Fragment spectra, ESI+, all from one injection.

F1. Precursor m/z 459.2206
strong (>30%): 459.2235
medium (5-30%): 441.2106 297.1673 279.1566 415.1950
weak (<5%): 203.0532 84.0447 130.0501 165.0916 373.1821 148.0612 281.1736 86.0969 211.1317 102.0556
C20H36NaO10+; most likely C20H36O10 as [M+Na]+. No structure assigned. (p = 0.96). Retention time: 528 s.
Assigned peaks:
- 165.0916 C10H13O2+
- 203.0532 C6H12NaO6+
- 279.1566 C14H24NaO4+
- 297.1673 C14H26NaO5+
- 373.1821 C16H30NaO8+ loss of C4H6O2
- 441.2106 C20H34NaO9+ loss of H2O
- 459.2235 C20H36NaO10+ (precursor)

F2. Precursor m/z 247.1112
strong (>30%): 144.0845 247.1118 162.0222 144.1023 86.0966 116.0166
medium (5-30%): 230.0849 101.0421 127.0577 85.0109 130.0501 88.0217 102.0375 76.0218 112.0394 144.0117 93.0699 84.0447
C10H19N2O3S+; most likely C10H18N2O3S as [M+H]+. No structure assigned. (p = 0.96). Retention time: 529 s.
Structure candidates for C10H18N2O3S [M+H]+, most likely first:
- 0.41 CC(C)CC1NC(C(=O)NCC(=O)O)CS1
- 0.03 CCCCC1NC(C(=O)NCC(=O)O)CS1 (in silico)
- 0.56 something else
Assigned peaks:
- 76.0218 C2H6NS+
- 84.0447 C4H6NO+
- 85.0109 C4H5S+
- 86.0966 C5H12N+
- 88.0217 C3H6NS+
- 93.0699 C7H9+
- 101.0421 C5H9S+
- 102.0375 C4H8NS+
- 112.0394 C5H6NO2+
- 116.0166 C4H6NOS+
- 127.0577 C7H11S+
- 130.0501 C5H8NO3+
- 144.0117 C5H6NO2S+
- 144.0845 C7H14NS+
- 144.1023 C7H14NO2+
- 162.0222 C5H8NO3S+ loss of C5H11N
- 230.0849 C10H16NO3S+ loss of NH3
- 247.1118 C10H19N2O3S+ (precursor)

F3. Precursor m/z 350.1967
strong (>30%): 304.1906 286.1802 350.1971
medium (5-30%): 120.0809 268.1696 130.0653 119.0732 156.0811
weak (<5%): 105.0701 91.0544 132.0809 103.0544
C19H28NO5+; most likely C19H27NO5 as [M+H]+. No structure assigned. Likely class: Carboxylic acids and derivatives. (p = 0.91). Retention time: 529 s.
Assigned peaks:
- 91.0544 C7H7+
- 105.0701 C8H9+
- 120.0809 C8H10N+
- 130.0653 C9H8N+
- 156.0811 C11H10N+
- 268.1696 C18H22NO+ loss of CH6O4
- 286.1802 C18H24NO2+ loss of CH2O2 + H2O
- 304.1906 C18H26NO3+ loss of CH2O2
- 350.1971 C19H28NO5+ (precursor)

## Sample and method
Species named by the depositors: Solanum lycopersicum
Mass spectrometer: Q Exactive
Preparation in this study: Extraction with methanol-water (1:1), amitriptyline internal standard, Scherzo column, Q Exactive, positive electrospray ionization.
Extract: methanol-water (1:1)
Method: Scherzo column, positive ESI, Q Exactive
Dataset: Tomato Endophyte Positive Mode
Tags: Tomato, Endophyte
Accession: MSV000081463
